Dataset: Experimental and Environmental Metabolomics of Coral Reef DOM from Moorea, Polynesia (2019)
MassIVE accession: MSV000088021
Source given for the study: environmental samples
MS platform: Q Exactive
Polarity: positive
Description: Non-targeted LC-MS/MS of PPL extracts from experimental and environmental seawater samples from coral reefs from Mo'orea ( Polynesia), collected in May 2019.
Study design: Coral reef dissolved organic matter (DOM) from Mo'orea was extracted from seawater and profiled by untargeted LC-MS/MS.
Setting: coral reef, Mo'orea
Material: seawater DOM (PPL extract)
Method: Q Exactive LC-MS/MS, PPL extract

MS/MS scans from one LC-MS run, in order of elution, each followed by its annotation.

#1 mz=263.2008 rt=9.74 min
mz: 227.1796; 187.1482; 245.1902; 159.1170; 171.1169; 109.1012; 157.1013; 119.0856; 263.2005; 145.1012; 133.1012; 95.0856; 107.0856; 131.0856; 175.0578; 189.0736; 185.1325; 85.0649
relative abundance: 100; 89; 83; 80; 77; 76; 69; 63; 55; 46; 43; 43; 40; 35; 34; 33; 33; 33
assignment: C17H23+ loss of 2 H2O; C14H19+ loss of C3H8O2; C17H25O+ loss of H2O; C12H15+; -; C8H13+; -; C9H11+; C17H27O2+ precursor; C11H13+; C10H13+; C7H11+; C8H11+; C10H11+; -; -; C14H17+ loss of C3H10O2; C5H9O+
What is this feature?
Composition C17H27O2+; not identified further.

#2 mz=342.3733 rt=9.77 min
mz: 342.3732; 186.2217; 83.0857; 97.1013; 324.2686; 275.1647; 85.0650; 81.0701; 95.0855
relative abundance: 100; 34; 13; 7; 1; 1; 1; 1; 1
assignment: C22H48NO+ precursor; C12H28N+; C6H11+; C7H13+; -; -; -; -; -
Best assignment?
Composition C22H48NO+; not identified further.
Ranked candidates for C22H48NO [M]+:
  0.13 CCCCCCCCCC[N+](C)(C)CCCCCCCCCCO (in silico)
  0.08 decyl-(2-hydroxydecyl)-dimethylazanium, CCCCCCCCCC[N+](C)(C)CC(O)CCCCCCCC
  0.79 not listed

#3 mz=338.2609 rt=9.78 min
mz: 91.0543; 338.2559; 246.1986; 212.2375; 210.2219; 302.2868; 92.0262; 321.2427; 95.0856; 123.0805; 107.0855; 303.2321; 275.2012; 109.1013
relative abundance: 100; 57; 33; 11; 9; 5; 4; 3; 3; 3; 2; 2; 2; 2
assignment: C7H7+; -; C14H29ClN+ loss of C7H8; C14H30N+; C14H28N+; -; -; -; -; -; -; -; -; -
What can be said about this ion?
Composition C21H37ClN+; not identified further.

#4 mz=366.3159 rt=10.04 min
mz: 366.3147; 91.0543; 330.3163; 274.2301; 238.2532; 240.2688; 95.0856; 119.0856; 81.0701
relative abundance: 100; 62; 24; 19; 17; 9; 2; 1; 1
assignment: C26H40N+ precursor; C7H7+; -; -; C16H32N+; C16H34N+; -; -; -
What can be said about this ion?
Composition C26H40N+; not identified further.

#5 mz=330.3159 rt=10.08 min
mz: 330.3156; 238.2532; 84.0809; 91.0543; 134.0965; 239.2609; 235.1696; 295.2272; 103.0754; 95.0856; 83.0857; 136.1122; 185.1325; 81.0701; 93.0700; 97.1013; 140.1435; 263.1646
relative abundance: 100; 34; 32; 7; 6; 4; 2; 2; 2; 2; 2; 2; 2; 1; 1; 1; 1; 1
assignment: C23H40N+ precursor; C16H32N+ loss of C7H8; C5H10N+; C7H7+; C9H12N+; -; -; -; -; C7H11+; C6H11+; C9H14N+; -; C6H9+; C7H9+; C7H13+; C9H18N+; -
Annotation?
Likely formula C23H40N ([M]+, ion C23H40N+).
Ranked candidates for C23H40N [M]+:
  0.50 benzyl-dimethyl-tetradec-1-enylazanium, CCCCCCCCCCCCC=C[N+](C)(C)Cc1ccccc1
  0.07 benzyl-dimethyl-tetradec-1-en-3-ylazanium, C=CC(CCCCCCCCCCC)[N+](C)(C)Cc1ccccc1
  0.43 not listed

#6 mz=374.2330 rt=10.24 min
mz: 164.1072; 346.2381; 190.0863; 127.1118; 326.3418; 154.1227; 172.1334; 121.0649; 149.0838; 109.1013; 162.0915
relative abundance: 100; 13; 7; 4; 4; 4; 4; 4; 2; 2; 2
assignment: C10H14NO+; C21H32NO3+ loss of CO; C11H12NO2+; C8H15O+; -; -; -; -; -; -; -
Annotation?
Tentative composition C22H32NO4+.

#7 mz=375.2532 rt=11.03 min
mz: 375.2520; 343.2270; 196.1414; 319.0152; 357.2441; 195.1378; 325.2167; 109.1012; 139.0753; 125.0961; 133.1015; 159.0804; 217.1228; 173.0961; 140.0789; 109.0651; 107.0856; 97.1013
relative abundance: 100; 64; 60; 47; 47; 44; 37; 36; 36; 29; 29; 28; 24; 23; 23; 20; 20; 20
assignment: C23H35O4+ precursor; C22H31O3+ loss of CH4O; -; -; -; C12H19O2+; C22H29O2+ loss of CH6O2; C8H13+; C8H11O2+; C8H13O+; C10H13+; C11H11O+; C14H17O2+; C12H13O+; -; C7H9O+; C8H11+; C7H13+
Identity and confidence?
Composition C23H35O4+; not identified further.

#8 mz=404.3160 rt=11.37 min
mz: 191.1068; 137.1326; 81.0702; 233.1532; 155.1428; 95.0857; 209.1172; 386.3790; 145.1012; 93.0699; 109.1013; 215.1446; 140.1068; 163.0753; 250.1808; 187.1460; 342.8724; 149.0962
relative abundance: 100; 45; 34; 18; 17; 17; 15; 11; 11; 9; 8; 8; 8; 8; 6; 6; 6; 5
assignment: C12H15O2+; C10H17+; C6H9+; C15H21O2+; C10H19O+; C7H11+; C12H17O3+; -; C11H13+; C7H9+; C8H13+; -; -; C10H11O2+; C15H24NO2+; -; -; C10H13O+
Which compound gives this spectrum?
Composition C25H42NO3+; not identified further.

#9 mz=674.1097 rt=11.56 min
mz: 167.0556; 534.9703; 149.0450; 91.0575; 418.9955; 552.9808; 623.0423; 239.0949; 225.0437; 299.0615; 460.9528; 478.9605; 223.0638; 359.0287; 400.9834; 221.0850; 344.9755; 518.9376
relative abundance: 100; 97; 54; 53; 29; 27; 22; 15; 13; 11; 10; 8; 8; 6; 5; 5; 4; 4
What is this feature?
Not annotated.

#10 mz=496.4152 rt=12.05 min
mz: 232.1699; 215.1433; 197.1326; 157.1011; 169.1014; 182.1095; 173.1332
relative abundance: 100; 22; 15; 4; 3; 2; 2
assignment: C15H22NO+; C15H19O+; C15H17+; -; -; -; -
What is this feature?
Tentative composition C33H54NO2+.
